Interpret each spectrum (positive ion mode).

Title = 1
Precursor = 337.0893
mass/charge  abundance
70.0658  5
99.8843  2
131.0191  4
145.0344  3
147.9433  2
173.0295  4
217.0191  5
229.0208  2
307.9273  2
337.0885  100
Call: Unassigned. Energy setting: 27.5.

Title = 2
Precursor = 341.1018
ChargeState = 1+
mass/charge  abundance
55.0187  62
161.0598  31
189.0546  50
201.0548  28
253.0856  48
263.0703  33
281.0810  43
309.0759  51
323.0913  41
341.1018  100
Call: Ion formula C19H17O6+; adduct and structure open. (p = 1.00). Energy setting: 27.5.
Assigned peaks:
  55.0187 C3H3O+
  161.0598 C10H9O2+ (loss of C9H8O4)
  189.0546 C11H9O3+ (loss of C8H8O3)
  201.0548 C12H9O3+ (loss of C7H8O3)
  253.0856 C16H13O3+ (loss of C3H4O3)
  263.0703 C17H11O3+ (loss of C2H6O3)
  281.0810 C17H13O4+ (loss of C2H4O2)
  309.0759 C18H13O5+ (loss of CH4O)
  323.0913 C19H15O5+ (loss of H2O)
  341.1018 C19H17O6+ precursor

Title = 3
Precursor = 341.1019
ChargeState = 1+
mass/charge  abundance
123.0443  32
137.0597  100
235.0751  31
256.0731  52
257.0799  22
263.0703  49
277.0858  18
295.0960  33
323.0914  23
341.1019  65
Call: Ion formula C19H17O6+; adduct and structure open. (p = 0.99). Energy setting: 27.5.
Assigned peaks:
  123.0443 C7H7O2+
  137.0597 C8H9O2+
  235.0751 C16H11O2+ (loss of C3H6O4)
  256.0731 C15H12O4+•
  263.0703 C17H11O3+ (loss of C2H6O3)
  277.0858 C18H13O3+ (loss of CH2O2 + H2O)
  295.0960 C18H15O4+ (loss of CH2O2)
  323.0914 C19H15O5+ (loss of H2O)
  341.1019 C19H17O6+ precursor

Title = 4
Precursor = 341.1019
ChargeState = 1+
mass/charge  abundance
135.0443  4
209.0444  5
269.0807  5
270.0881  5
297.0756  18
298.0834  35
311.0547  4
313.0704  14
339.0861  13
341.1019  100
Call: Ion C19H17O6+, likely [M+H]+ of C19H16O6; structure open. (p = 0.90). Energy setting: 27.5.
Assigned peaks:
  135.0443 C8H7O2+
  209.0444 C10H9O5+ (loss of C9H8O)
  269.0807 C16H13O4+ (loss of C3H4O2)
  270.0881 C16H14O4+•
  297.0756 C17H13O5+ (loss of C2H4O)
  298.0834 C17H14O5+•
  311.0547 C17H11O6+ (loss of C2H6)
  313.0704 C17H13O6+ (loss of C2H4)
  341.1019 C19H17O6+ precursor

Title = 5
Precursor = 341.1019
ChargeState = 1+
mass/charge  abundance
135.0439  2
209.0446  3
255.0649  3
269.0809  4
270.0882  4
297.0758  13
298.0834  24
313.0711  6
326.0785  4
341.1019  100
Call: Ion C19H17O6+, likely [M+H]+ of C19H16O6; structure open. (p = 0.93). Energy setting: 27.5.
Assigned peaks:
  135.0439 C8H7O2+
  209.0446 C10H9O5+ (loss of C9H8O)
  255.0649 C15H11O4+ (loss of C4H6O2)
  269.0809 C16H13O4+ (loss of C3H4O2)
  270.0882 C16H14O4+•
  297.0758 C17H13O5+ (loss of C2H4O)
  298.0834 C17H14O5+•
  313.0711 C17H13O6+ (loss of C2H4)
  326.0785 C18H14O6+•
  341.1019 C19H17O6+ precursor

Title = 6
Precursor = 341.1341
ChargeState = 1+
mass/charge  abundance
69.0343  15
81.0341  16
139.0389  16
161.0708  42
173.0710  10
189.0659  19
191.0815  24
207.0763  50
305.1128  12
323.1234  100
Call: Ion C15H21N2O7+, likely [M+H]+ of C15H20N2O7; structure open. (p = 0.98). Energy setting: 27.5.
Assigned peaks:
  69.0343 C4H5O+
  81.0341 C5H5O+
  139.0389 C7H7O3+
  161.0708 C9H9N2O+ (loss of C6H12O6)
  173.0710 C10H9N2O+ (loss of C5H12O6)
  189.0659 C10H9N2O2+ (loss of C5H12O5)
  191.0815 C10H11N2O2+ (loss of C5H10O5)
  207.0763 C10H11N2O3+ (loss of C5H10O4)
  305.1128 C15H17N2O5+ (loss of 2 H2O)
  323.1234 C15H19N2O6+ (loss of H2O)

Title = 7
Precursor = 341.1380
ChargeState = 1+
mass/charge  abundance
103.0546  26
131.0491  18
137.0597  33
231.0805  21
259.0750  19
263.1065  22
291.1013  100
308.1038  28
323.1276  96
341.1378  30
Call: Ion formula C20H21O5+; adduct and structure open. (p = 1.00). Energy setting: 27.5.
Assigned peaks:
  103.0546 C8H7+
  131.0491 C9H7O+
  137.0597 C8H9O2+
  231.0805 C17H11O+ (loss of C3H10O4)
  259.0750 C18H11O2+ (loss of C2H10O3)
  263.1065 C18H15O2+ (loss of C2H6O3)
  291.1013 C19H15O3+ (loss of CH6O2)
  308.1038 C19H16O4+•
  323.1276 C20H19O4+ (loss of H2O)
  341.1378 C20H21O5+ precursor

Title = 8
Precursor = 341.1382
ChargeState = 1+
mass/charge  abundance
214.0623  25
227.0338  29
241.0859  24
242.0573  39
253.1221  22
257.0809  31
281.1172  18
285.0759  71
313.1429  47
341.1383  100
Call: Ion formula C20H21O5+; adduct and structure open. (p = 1.00). Energy setting: 27.5.
Assigned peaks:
  214.0623 C13H10O3+•
  227.0338 C13H7O4+ (loss of C7H14O)
  241.0859 C15H13O3+ (loss of C5H8O2)
  242.0573 C14H10O4+•
  253.1221 C17H17O2+ (loss of C3H4O3)
  257.0809 C15H13O4+ (loss of C5H8O)
  281.1172 C18H17O3+ (loss of C2H4O2)
  285.0759 C16H13O5+ (loss of C4H8)
  313.1429 C19H21O4+ (loss of CO)
  341.1383 C20H21O5+ precursor

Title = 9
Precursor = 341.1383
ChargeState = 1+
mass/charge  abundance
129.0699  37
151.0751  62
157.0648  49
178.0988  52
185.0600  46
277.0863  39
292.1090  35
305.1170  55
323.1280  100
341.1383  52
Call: Ion formula C20H21O5+; adduct and structure open. (p = 1.00). Energy setting: 27.5.
Assigned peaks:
  129.0699 C10H9+
  151.0751 C9H11O2+ (loss of C11H10O3)
  157.0648 C11H9O+ (loss of C9H12O4)
  178.0988 C11H14O2+•
  185.0600 C12H9O2+ (loss of C8H12O3)
  277.0863 C18H13O3+ (loss of C2H8O2)
  292.1090 C19H16O3+•
  305.1170 C20H17O3+ (loss of 2 H2O)
  323.1280 C20H19O4+ (loss of H2O)
  341.1383 C20H21O5+ precursor

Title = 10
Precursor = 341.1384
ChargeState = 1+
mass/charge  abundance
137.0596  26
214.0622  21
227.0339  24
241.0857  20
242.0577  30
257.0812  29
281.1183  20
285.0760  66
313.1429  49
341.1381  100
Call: Ion formula C20H21O5+; adduct and structure open. (p = 1.00). Energy setting: 27.5.
Assigned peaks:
  137.0596 C8H9O2+
  214.0622 C13H10O3+•
  227.0339 C13H7O4+ (loss of C7H14O)
  241.0857 C15H13O3+ (loss of C5H8O2)
  242.0577 C14H10O4+•
  257.0812 C15H13O4+ (loss of C5H8O)
  281.1183 C18H17O3+ (loss of C2H4O2)
  285.0760 C16H13O5+ (loss of C4H8)
  313.1429 C19H21O4+ (loss of CO)
  341.1381 C20H21O5+ precursor

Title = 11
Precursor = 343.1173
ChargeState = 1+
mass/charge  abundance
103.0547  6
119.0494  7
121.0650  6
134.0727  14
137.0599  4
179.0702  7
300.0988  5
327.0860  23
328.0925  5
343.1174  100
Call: Ion formula C19H19O6+; adduct and structure open. (p = 1.00). Energy setting: 27.5.
Assigned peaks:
  103.0547 C8H7+
  119.0494 C8H7O+
  121.0650 C8H9O+
  134.0727 C9H10O+•
  137.0599 C8H9O2+
  179.0702 C10H11O3+ (loss of C9H8O3)
  300.0988 C17H16O5+•
  327.0860 C18H15O6+ (loss of CH4)
  343.1174 C19H19O6+ precursor

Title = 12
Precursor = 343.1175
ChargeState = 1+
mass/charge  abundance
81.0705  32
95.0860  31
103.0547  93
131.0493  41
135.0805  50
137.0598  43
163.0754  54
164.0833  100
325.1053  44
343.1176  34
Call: Ion formula C19H19O6+; adduct and structure open. (p = 1.00). Energy setting: 27.5.
Assigned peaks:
  81.0705 C6H9+
  95.0860 C7H11+
  103.0547 C8H7+
  131.0493 C9H7O+
  135.0805 C9H11O+
  137.0598 C8H9O2+
  163.0754 C10H11O2+ (loss of C9H8O4)
  164.0833 C10H12O2+•
  343.1176 C19H19O6+ precursor

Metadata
Organism listed for the study: Callistemon rigidus
Mass spectrometer: Q Exactive
Title: Reference metabolome of Callistemon rigidus, several tissues, redundant spectra removed
